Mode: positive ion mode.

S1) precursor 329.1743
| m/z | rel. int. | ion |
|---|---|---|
| 93.0698 | 14 | C7H9+ |
| 97.0650 | 6 | C6H9O+ |
| 98.9837 | 14 |  |
| 99.0441 | 12 | C5H7O2+ |
| 125.0597 | 83 | C7H9O2+ |
| 149.0599 | 7 | C9H9O2+ |
| 151.0755 | 41 | C9H11O2+ |
| 163.0758 | 8 | C10H11O2+ |
| 165.0907 | 24 | C10H13O2+ |
| 176.1626 | 6 |  |
| 177.0908 | 16 | C11H13O2+ |
| 191.1066 | 23 | C12H15O2+ |
| 194.1312 | 6 |  |
| 205.1219 | 9 | C13H17O2+ |
| 329.1755 | 100 | C20H25O4+ (precursor) |
Annotation?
Ion formula C20H25O4+; adduct and structure open. Retention time: 486 s.

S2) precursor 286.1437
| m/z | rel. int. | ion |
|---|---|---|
| 84.0808 | 3 | C5H10N+ tetrahydropyridinium (piperidine type) |
| 86.0965 | 2 | C5H12N+ |
| 112.0758 | 6 | C6H10NO+ |
| 115.0541 | 12 | C9H7+ |
| 135.0440 | 24 | C8H7O2+ |
| 143.0491 | 13 | C10H7O+ |
| 159.0442 | 3 | C10H7O2+ |
| 171.0439 | 10 | C11H7O2+ |
| 173.0597 | 5 | C11H9O2+ |
| 201.0544 | 100 | C12H9O3+ (C5H11N lost) |
| 286.1436 | 73 | C17H20NO3+ (precursor) |
What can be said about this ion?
[M+H]+, C17H19NO3, O=C(C=CC=Cc1ccc2c(c1)OCO2)N1CCCCC1, Piperine [level 2] Stereochemistry is not determined. Belongs to Alkaloids and derivatives. Retention time: 488 s.

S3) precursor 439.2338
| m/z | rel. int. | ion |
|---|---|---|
| 102.0912 | 4 |  |
| 144.0805 | 38 | C10H10N+ |
| 181.7839 | 3 |  |
| 185.1069 | 35 | C12H13N2+ |
| 211.0868 | 4 | C13H11N2O+ |
| 256.1083 | 4 | C14H14N3O2+ |
| 282.1600 | 22 | C17H20N3O+ |
| 310.1548 | 100 | C18H20N3O2+ |
| 338.1496 | 7 |  |
| 437.0485 | 3 |  |
| 439.2359 | 21 | C24H31N4O4+ (precursor) |
Annotation?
[M+H]+ of C24H30N4O4; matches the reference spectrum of CC(C)C(C(=O)NCC1CCCO1)N1C(=O)N2CCc3c([nH]c4ccccc34)C2(C)C1=O. (Organic acids and derivatives > Carboxylic acids and derivatives). Retention time: 488 s.

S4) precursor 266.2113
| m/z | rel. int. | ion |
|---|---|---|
| 79.0544 | 15 | C6H7+ |
| 81.0336 | 11 | C5H5O+ |
| 81.0698 | 7 | C6H9+ |
| 91.0541 | 12 | C7H7+ |
| 93.0700 | 32 | C7H9+ |
| 95.0491 | 9 | C6H7O+ |
| 95.0854 | 5 | C7H11+ |
| 105.0699 | 9 | C8H9+ |
| 107.0858 | 6 | C8H11+ |
| 119.0853 | 9 | C9H11+ |
| 121.1015 | 5 | C9H13+ |
| 133.1012 | 7 | C10H13+ |
| 137.0684 | 5 |  |
| 147.1165 | 8 | C11H15+ |
| 150.9725 | 5 |  |
| 190.0826 | 5 |  |
| 192.9114 | 7 |  |
| 193.1230 | 27 | C12H17O2+ (C4H11N lost) |
| 210.9220 | 6 |  |
| 211.1323 | 9 |  |
| 220.9063 | 12 |  |
| 266.2111 | 100 | C16H28NO2+ (precursor) |
What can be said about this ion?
Ion formula C16H28NO2+; adduct and structure open. Retention time: 489 s.

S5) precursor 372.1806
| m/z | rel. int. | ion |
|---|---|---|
| 70.0654 | 32 | C4H8N+ |
| 98.0601 | 28 | C5H8NO+ |
| 190.0622 | 1 |  |
| 191.0699 | 1 |  |
| 203.0701 | 1 |  |
| 219.0651 | 12 | C12H11O4+ |
| 231.0657 | 5 | C13H11O4+ |
| 259.0600 | 12 | C14H11O5+ |
| 261.0763 | 1 | C14H13O5+ |
| 275.1281 | 2 | C16H19O4+ (C5H7NO lost) |
| 315.1230 | 2 | C18H19O5+ (C3H7N lost) |
| 316.1180 | 25 | C17H18NO5+ (C4H8 lost) |
| 372.1805 | 100 | C21H26NO5+ (precursor) |
Which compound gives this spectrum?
[M+H]+ of C21H25NO5: Cc1c(C)c2c(OCC(=O)NC3CC3)cc3c(c2oc1=O)CCC(C)(C)O3, or an isomer much like it. Class: Coumarins and derivatives. Retention time: 492 s.
Possible structures for C21H25NO5 [M+H]+ (probability): Cc1c(C)c2c(OCC(=O)NC3CC3)cc3c(c2oc1=O)CCC(C)(C)O3 0.30; CCc1cc(=O)oc2c3c(cc(OCC(=O)NC4CC4)c12)OC(C)(C)CC3 0.08; not listed 0.62

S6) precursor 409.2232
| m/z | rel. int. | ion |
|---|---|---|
| 72.0811 | 4 |  |
| 144.0807 | 35 | C10H10N+ |
| 160.1122 | 13 |  |
| 168.0806 | 2 | C12H10N+ |
| 185.1073 | 34 | C12H13N2+ |
| 188.1069 | 8 |  |
| 211.0866 | 4 | C13H11N2O+ |
| 213.1017 | 3 | C13H13N2O+ |
| 256.1082 | 4 | C14H14N3O2+ |
| 282.1599 | 27 | C17H20N3O+ |
| 310.1548 | 100 | C18H20N3O2+ (C5H9NO lost) |
| 338.1505 | 4 |  |
| 409.2231 | 32 | C23H29N4O3+ (precursor) |
What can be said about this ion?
Level 3: C23H28N4O3 | [M+H]+ | CC(C)C(C(=O)N1CCCC1)N1C(=O)N2CCc3c([nH]c4ccccc34)C2(C)C1=O or isomer. Belongs to Organic acids and derivatives > Carboxylic acids and derivatives. Retention time: 494 s.

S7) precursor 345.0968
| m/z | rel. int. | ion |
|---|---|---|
| 144.8224 | 1 |  |
| 201.0539 | 2 |  |
| 203.1066 | 2 |  |
| 235.7338 | 2 |  |
| 240.2163 | 1 |  |
| 240.8321 | 1 |  |
| 253.0492 | 5 | C15H9O4+ (C3H8O3 lost) |
| 269.0453 | 3 | C15H9O5+ (C3H8O2 lost) |
| 281.0442 | 11 | C16H9O5+ (C2H8O2 lost) |
| 283.0592 | 2 | C16H11O5+ (C2H6O2 lost) |
| 284.0675 | 7 | C16H12O5+• |
| 286.0109 | 2 |  |
| 287.0552 | 23 | C15H11O6+ (C3H6O lost) |
| 299.0547 | 2 | C16H11O6+ (C2H6O lost) |
| 300.0615 | 2 |  |
| 311.0553 | 4 | C17H11O6+ (CH6O lost) |
| 312.0623 | 24 | C17H12O6+• |
| 313.0697 | 2 | C17H13O6+ (CH4O lost) |
| 315.0498 | 9 | C16H11O7+ (C2H6 lost) |
| 329.0655 | 23 | C17H13O7+ (CH4 lost) |
| 330.0733 | 19 | C17H14O7+• |
| 345.0966 | 100 | C18H17O7+ (precursor) |
What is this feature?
Putatively santin (C18H16O7, [M+H]+): COc1ccc(-c2oc3cc(O)c(OC)c(O)c3c(=O)c2OC)cc1 No standard was run, so an isomer is possible. (Flavonoids). Retention time: 499 s.

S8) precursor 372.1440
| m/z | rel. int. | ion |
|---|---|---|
| 83.0493 | 3 |  |
| 104.0491 | 6 | C7H6N+ |
| 109.0648 | 6 | C7H9O+ |
| 121.0519 | 4 |  |
| 121.0647 | 6 |  |
| 124.0756 | 9 | C7H10NO+ |
| 133.0523 | 2 |  |
| 136.0757 | 100 | C8H10NO+ |
| 150.9274 | 2 |  |
| 153.0181 | 38 | C7H5O4+ |
| 164.0703 | 25 | C9H10NO2+ |
| 165.0182 | 7 | C8H5O4+ |
| 171.0284 | 16 | C7H7O5+ |
| 183.0285 | 4 |  |
| 191.0702 | 4 | C11H11O3+ |
| 193.0131 | 11 | C9H5O5+ |
| 197.0805 | 2 |  |
| 209.0808 | 82 | C11H13O4+ |
| 221.0809 | 63 | C12H13O4+ |
| 249.0757 | 32 | C13H13O5+ |
| 316.0819 | 6 | C16H14NO6+ (C4H8 lost) |
| 372.1439 | 64 | C20H22NO6+ (precursor) |
Which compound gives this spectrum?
Level 3: C20H21NO6 | [M+H]+ | COc1cccc(NC(=O)COc2cc(O)c3c(c2)OC(C)(C)CC3=O)c1 or isomer Could also be COc1ccc(NC(=O)COc2cc(O)c3c(c2)OC(C)(C)CC3=O)cc1. Belongs to Benzopyrans. Retention time: 510 s.

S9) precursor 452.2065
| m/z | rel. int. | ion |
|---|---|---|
| 91.0543 | 14 |  |
| 105.0699 | 7 | C8H9+ |
| 115.0541 | 11 | C9H7+ |
| 117.0572 | 6 |  |
| 117.0698 | 23 | C9H9+ |
| 118.0653 | 13 | C8H8N+ |
| 120.0807 | 56 | C8H10N+ |
| 130.0650 | 5 | C9H8N+ |
| 132.0807 | 44 | C9H10N+ |
| 175.0756 | 5 | C11H11O2+ |
| 191.0703 | 4 | C11H11O3+ |
| 203.0703 | 7 | C12H11O3+ |
| 219.0654 | 22 | C12H11O4+ |
| 229.1222 | 4 | C15H17O2+ |
| 231.0653 | 53 | C13H11O4+ |
| 247.0608 | 6 | C13H11O5+ |
| 259.0601 | 100 | C14H11O5+ |
| 274.1197 | 5 |  |
| 287.1270 | 13 | C17H19O4+ |
| 315.1225 | 37 | C18H19O5+ |
| 378.1332 | 18 | C22H20NO5+ (C4H10O lost) |
| 434.1948 | 18 | C26H28NO5+ (H2O lost) |
Best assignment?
Level 3: C26H29NO6 | [M+H]+ | Cc1c(C)c2c(OCC(=O)NCC(O)c3ccccc3)cc3c(c2oc1=O)CCC(C)(C)O3 or isomer. Class: Phenylpropanoids and polyketides / Coumarins and derivatives. Retention time: 516 s.

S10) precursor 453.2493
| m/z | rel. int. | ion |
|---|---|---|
| 85.0652 | 2 |  |
| 144.0807 | 18 | C10H10N+ |
| 185.1072 | 11 | C12H13N2+ |
| 211.0863 | 4 | C13H11N2O+ |
| 228.1122 | 3 | C13H14N3O+ |
| 240.1131 | 41 | C14H14N3O+ |
| 241.0843 | 6 |  |
| 254.1289 | 8 | C15H16N3O+ |
| 256.1080 | 73 | C14H14N3O2+ |
| 268.1078 | 5 | C15H14N3O2+ |
| 282.1230 | 2 | C16H16N3O2+ |
| 286.1194 | 6 | C15H16N3O3+ |
| 296.1755 | 8 | C18H22N3O+ |
| 324.1705 | 100 | C19H22N3O2+ |
| 325.1741 | 2 |  |
| 352.1651 | 5 |  |
| 453.2489 | 28 | C25H33N4O4+ (precursor) |
Which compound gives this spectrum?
Level 2: C25H32N4O4 | [M+H]+ | CC(C)CC(C(=O)NCC1CCCO1)N1C(=O)N2CCc3c([nH]c4ccccc34)C2(C)C1=O Stereochemistry is not determined. (Organic acids and derivatives > Carboxylic acids and derivatives). Retention time: 523 s.

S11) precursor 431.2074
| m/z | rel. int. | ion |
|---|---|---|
| 105.0699 | 28 | C8H9+ |
| 144.0808 | 12 | C10H10N+ |
| 168.0811 | 2 | C12H10N+ |
| 183.0918 | 2 | C12H11N2+ |
| 185.1072 | 6 | C12H13N2+ |
| 211.0867 | 9 | C13H11N2O+ |
| 213.1028 | 3 | C13H13N2O+ |
| 254.1287 | 100 | C15H16N3O+ |
| 282.1237 | 83 | C16H16N3O2+ |
| 310.1177 | 12 |  |
| 431.2055 | 12 | C25H27N4O3+ (precursor) |
What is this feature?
C25H26N4O3, [M+H]+: CC(NC(=O)C(C)N1C(=O)N2CCc3c([nH]c4ccccc34)C2(C)C1=O)c1ccccc1 or an isomer (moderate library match). Could also be CC(C(=O)NCCc1ccccc1)N1C(=O)N2CCc3c([nH]c4ccccc34)C2(C)C1=O. Belongs to Organic acids and derivatives / Carboxylic acids and derivatives. Retention time: 531 s.

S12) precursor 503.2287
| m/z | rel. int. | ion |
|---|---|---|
| 144.0807 | 35 | C10H10N+ |
| 185.1072 | 28 | C12H13N2+ |
| 211.0856 | 4 | C13H11N2O+ |
| 213.1030 | 4 | C13H13N2O+ |
| 238.1736 | 3 |  |
| 256.1068 | 5 |  |
| 282.1599 | 22 | C17H20N3O+ |
| 310.1549 | 100 | C18H20N3O2+ |
| 338.1498 | 12 |  |
| 439.6993 | 3 |  |
Best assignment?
Level 3: C28H30N4O5 | [M+H]+ | CC(C)C(C(=O)NC(Cc1ccccc1)C(=O)O)N1C(=O)N2CCc3c([nH]c4ccccc34)C2(C)C1=O or isomer. Belongs to Carboxylic acids and derivatives. Retention time: 533 s.

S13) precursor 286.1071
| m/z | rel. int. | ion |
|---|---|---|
| 79.0544 | 4 | C6H7+ |
| 91.0542 | 15 | C7H7+ benzyl/tropylium |
| 95.0490 | 6 | C6H7O+ |
| 105.0334 | 100 | C7H5O+ benzoyl |
| 118.0650 | 2 | C8H8N+ |
| 119.0491 | 3 | C8H7O+ |
| 122.0599 | 42 | C7H8NO+ |
Annotation?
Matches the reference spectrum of N-Benzoyl-(2R,3S)-3-phenylisoserine. Formula C16H15NO4, ion [M+H]+, structure O=C(NC(c1ccccc1)C(O)C(=O)O)c1ccccc1. Compound class: Benzenoids > Benzene and substituted derivatives. Retention time: 537 s.

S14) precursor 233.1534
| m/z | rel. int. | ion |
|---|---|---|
| 84.9598 | 10 |  |
| 91.0539 | 6 | C7H7+ |
| 105.0701 | 6 | C8H9+ |
| 117.0699 | 46 | C9H9+ |
| 119.0854 | 13 | C9H11+ |
| 131.0857 | 76 | C10H11+ |
| 145.1011 | 15 | C11H13+ (C4H8O2 lost) |
| 159.0805 | 100 | C11H11O+ (C4H10O lost) |
| 159.1168 | 80 | C12H15+ (C3H6O2 lost) |
| 173.1324 | 14 | C13H17+ (C2H4O2 lost) |
| 176.9381 | 8 |  |
| 182.1849 | 6 |  |
| 201.1264 | 8 | C14H17O+ (CH4O lost) |
| 233.1538 | 24 | C15H21O2+ (precursor) |
Which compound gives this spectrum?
Ion formula C15H21O2+; adduct and structure open. Retention time: 537 s.

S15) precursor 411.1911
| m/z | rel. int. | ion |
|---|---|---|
| 70.0653 | 7 |  |
| 105.0697 | 5 |  |
| 106.0651 | 11 | C7H8N+ |
| 120.0806 | 19 | C8H10N+ |
| 132.0808 | 32 | C9H10N+ |
| 144.0803 | 4 | C10H10N+ |
| 160.0757 | 27 | C10H10NO+ |
| 160.0990 | 28 | C10H12N2+• |
| 161.1073 | 44 | C10H13N2+ |
| 163.1229 | 44 | C10H15N2+ |
| 165.0182 | 5 | C8H5O4+ |
| 175.1228 | 9 | C11H15N2+ |
| 193.0124 | 10 | C9H5O5+ |
| 203.1175 | 13 | C12H15N2O+ |
| 209.0804 | 6 | C11H13O4+ |
| 221.0809 | 26 | C12H13O4+ |
| 249.0756 | 27 | C13H13O5+ |
| 318.1339 | 4 | C17H20NO5+ (C6H7N lost) |
| 355.1291 | 13 | C19H19N2O5+ (C4H8 lost) |
| 368.1479 | 3 |  |
| 393.1810 | 7 | C23H25N2O4+ (H2O lost) |
| 411.1911 | 100 | C23H27N2O5+ (precursor) |
Annotation?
Level 2: C23H26N2O5 | [M+H]+ | N1(C(=O)COc2cc(O)c3c(c2)OC(C)(C)CC3=O)CCN(c2ccccc2)CC1. (Organoheterocyclic compounds > Diazinanes). Retention time: 539 s.

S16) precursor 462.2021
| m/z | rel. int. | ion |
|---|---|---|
| 129.9426 | 4 |  |
| 287.0807 | 10 | C18H11N2O2+ |
| 301.0970 | 12 | C19H13N2O2+ |
| 302.1047 | 76 | C19H14N2O2+• |
| 318.0999 | 12 | C19H14N2O3+• |
| 333.1229 | 38 | C20H17N2O3+ |
| 351.1344 | 40 | C20H19N2O4+ |
| 379.1299 | 20 |  |
| 462.2024 | 100 | C26H28N3O5+ (precursor) |
Best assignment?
[M+H]+ of C26H27N3O5; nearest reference c12ccccc1[nH]c1c(-c3cc(OC)c(OC)c(OC)c3)nc(C(=O)NCC3CCCO3)cc12, or a close isomer. Class: Alkaloids and derivatives > Harmala alkaloids. Retention time: 542 s.

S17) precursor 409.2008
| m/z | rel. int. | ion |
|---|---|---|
| 147.0439 | 18 | C9H7O2+ |
| 149.0231 | 21 | C8H5O3+ |
| 167.0338 | 100 | C8H7O4+ |
| 175.0495 | 3 |  |
| 269.0809 | 50 | C16H13O4+ |
| 309.1111 | 10 | C19H17O4+ |
| 342.8362 | 4 |  |
| 391.1875 | 4 |  |
| 399.2084 | 5 |  |
What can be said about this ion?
C25H29O5+; most likely C25H28O5 as [M+H]+. No structure assigned. Retention time: 560 s.

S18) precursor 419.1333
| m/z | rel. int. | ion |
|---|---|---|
| 169.0131 | 3 | C7H5O5+ |
| 178.0618 | 2 |  |
| 193.0856 | 3 | C11H13O3+ |
| 195.0645 | 2 | C10H11O4+ |
| 215.0181 | 3 | C8H7O7+ |
| 227.0554 | 2 | C10H11O6+ |
| 328.0573 | 7 | C17H12O7+• |
| 330.1103 | 2 |  |
| 343.0456 | 2 |  |
| 356.0535 | 3 |  |
| 357.0981 | 2 |  |
| 358.1053 | 5 | C19H18O7+• |
| 359.0375 | 3 |  |
| 361.0906 | 2 | C18H17O8+ (C3H6O lost) |
| 371.0762 | 17 | C19H15O8+ (C2H8O lost) |
| 373.0925 | 6 | C19H17O8+ (C2H6O lost) |
| 385.0906 | 3 | C20H17O8+ (CH6O lost) |
| 386.0993 | 5 | C20H18O8+• |
| 389.0869 | 45 | C19H17O9+ (C2H6 lost) |
| 403.1030 | 2 | C20H19O9+ (CH4 lost) |
| 404.1097 | 6 | C20H20O9+• |
| 419.1332 | 100 | C21H23O9+ (precursor) |
What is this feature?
Neutral formula C21H22O9 ([M+H]+); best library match Gardenin A, SMILES COc1cc(-c2cc(=O)c3c(O)c(OC)c(OC)c(OC)c3o2)cc(OC)c1OC. Belongs to Phenylpropanoids and polyketides / Flavonoids. Retention time: 561 s.

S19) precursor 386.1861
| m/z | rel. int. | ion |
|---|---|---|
| 85.0649 | 5 | C5H9O+ |
| 230.0968 | 4 | C17H12N+ |
| 242.0837 | 3 |  |
| 256.0996 | 18 | C18H12N2+• |
| 257.1071 | 64 | C18H13N2+ |
| 275.1177 | 100 | C18H15N2O+ |
| 284.1180 | 8 | C19H14N3+ |
| 303.1128 | 26 | C19H15N2O2+ (C5H9N lost) |
| 368.1742 | 4 |  |
| 386.1860 | 86 | C24H24N3O2+ (precursor) |
Annotation?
C24H24N3O2+; most likely C24H23N3O2 as [M+H]+. No structure assigned. Class: Harmala alkaloids. Retention time: 563 s.
Possible structures for C24H23N3O2 [M+H]+ (probability): Cc1ccc(-c2[nH]c(C(=O)NCC3CCCO3)cc3c4ccccc4nc2-3)cc1 0.49; Cc1ccccc1-c1nc(C(=O)NCC2CCCO2)cc2c1[nH]c1ccccc12 0.09; not listed 0.42

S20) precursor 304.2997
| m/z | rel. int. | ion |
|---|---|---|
| 84.9598 | 2 |  |
| 90.9767 | 3 |  |
| 91.0542 | 77 | C7H7+ |
| 165.8980 | 2 |  |
| 212.2371 | 26 | C14H30N+ (C7H8 lost) |
| 226.8936 | 2 |  |
| 230.8253 | 2 |  |
| 304.2998 | 100 | C21H38N+ (precursor) |
Which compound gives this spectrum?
[M]+ of C21H38N: Benzododecinium, CCCCCCCCCCCC[N+](C)(C)Cc1ccccc1, or an isomer much like it. Class: Benzene and substituted derivatives. Retention time: 566 s.
Possible structures for C21H38N [M]+ (probability): Benzododecinium, CCCCCCCCCCCC[N+](C)(C)Cc1ccccc1 0.97; not listed 0.03

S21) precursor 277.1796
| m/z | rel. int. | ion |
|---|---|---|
| 77.9463 | 3 |  |
| 91.8639 | 4 |  |
| 119.0494 | 4 |  |
| 147.0440 | 85 | C9H7O2+ |
| 165.0546 | 100 | C9H9O3+ |
| 198.8283 | 3 |  |
| 203.1062 | 20 | C13H15O2+ (C4H10O lost) |
| 213.9217 | 5 |  |
| 221.1174 | 48 | C13H17O3+ (C4H8 lost) |
| 235.1693 | 4 |  |
| 259.1685 | 6 | C17H23O2+ (H2O lost) |
| 277.1799 | 8 | C17H25O3+ (precursor) |
Which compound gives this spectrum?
Ion formula C17H25O3+; adduct and structure open. Class: Cinnamic acids and derivatives. Retention time: 569 s.

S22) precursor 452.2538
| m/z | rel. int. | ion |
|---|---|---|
| 86.0964 | 24 | C5H12N+ |
| 131.0853 | 3 |  |
| 160.1120 | 100 | C11H14N+ |
| 188.1068 | 60 | C12H14NO+ |
| 265.1548 | 17 | C14H21N2O3+ |
| 301.1914 | 4 | C18H25N2O2+ |
| 452.2561 | 10 | C26H34N3O4+ (precursor) |
Identity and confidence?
C26H34N3O4+; most likely C26H33N3O4 as [M+H]+. No structure assigned. Class: Carboxylic acids and derivatives. Retention time: 579 s.

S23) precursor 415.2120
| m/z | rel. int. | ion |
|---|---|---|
| 99.9395 | 3 |  |
| 119.0855 | 100 | C9H11+ |
| 120.0369 | 3 |  |
| 138.0676 | 4 |  |
| 139.8539 | 4 |  |
| 165.0548 | 5 |  |
| 166.0621 | 12 | C9H10O3+• |
| 173.0968 | 7 | C12H13O+ |
| 180.0779 | 7 |  |
| 181.0858 | 26 | C10H13O3+ |
| 195.1016 | 29 | C11H15O3+ |
| 201.0907 | 8 |  |
| 216.1146 | 39 | C14H16O2+• |
| 217.0866 | 10 | C13H13O3+ |
| 232.1087 | 11 | C14H16O3+• |
| 246.0555 | 4 |  |
| 247.1326 | 30 | C15H19O3+ |
What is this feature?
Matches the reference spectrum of 3,4-dimethyl-2,5-bis(3,4,5-trimethoxyphenyl)oxolane. Formula C24H32O7, ion [M+H-H2O]+, structure O(C)c1cc(C2OC(c3cc(OC)c(OC)c(OC)c3)C(C)C2C)cc(OC)c1OC. Belongs to Lignans, neolignans and related compounds > Furanoid lignans. Retention time: 581 s.

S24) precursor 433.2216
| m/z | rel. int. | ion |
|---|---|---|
| 138.0677 | 8 |  |
| 148.0517 | 7 |  |
| 154.0623 | 11 | C8H10O3+• |
| 166.0625 | 14 | C9H10O3+• |
| 169.0858 | 21 | C9H13O3+ |
| 173.0962 | 9 | C12H13O+ |
| 178.0992 | 7 |  |
| 180.0782 | 4 |  |
| 181.0857 | 100 | C10H13O3+ |
| 194.0937 | 7 |  |
| 195.0650 | 25 | C10H11O4+ |
| 195.1012 | 20 | C11H15O3+ |
| 197.0812 | 9 | C10H13O4+ |
| 201.0905 | 10 | C13H13O2+ |
| 209.1171 | 19 | C12H17O3+ |
| 216.1145 | 60 | C14H16O2+• |
| 217.0863 | 5 | C13H13O3+ |
| 221.1180 | 3 | C13H17O3+ |
| 232.1093 | 15 | C14H16O3+• |
| 237.1479 | 3 | C14H21O3+ |
| 247.1327 | 55 | C15H19O3+ |
| 265.1432 | 27 | C15H21O4+ |
What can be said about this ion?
Neutral formula C24H32O7 ([M+H]+); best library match 3,4-dimethyl-2,5-bis(3,4,5-trimethoxyphenyl)oxolane, SMILES COc1cc(C2OC(c3cc(OC)c(OC)c(OC)c3)C(C)C2C)cc(OC)c1OC. Compound class: Lignans, neolignans and related compounds > Furanoid lignans. Retention time: 582 s.

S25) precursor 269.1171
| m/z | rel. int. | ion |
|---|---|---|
| 95.0492 | 7 | C6H7O+ |
| 105.0335 | 100 | C7H5O+ |
| 191.0701 | 20 | C11H11O3+ (C6H6 lost) |
| 269.1167 | 18 | C17H17O3+ (precursor) |
Annotation?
Ion formula C17H17O3+; adduct and structure open. Retention time: 584 s.

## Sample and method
Mass spectrometer: Q Exactive
Study design: A mixture of natural products from the NIH collection was analysed by LC-MS on a Q Exactive.
Preparation in this study: Natural products mixture analysed on a Q Exactive with a 10 cm C18 column.
Method: Q Exactive, C18 column 10 cm
Material: NIH natural products mixture
Data set: NIH NP mixture UV
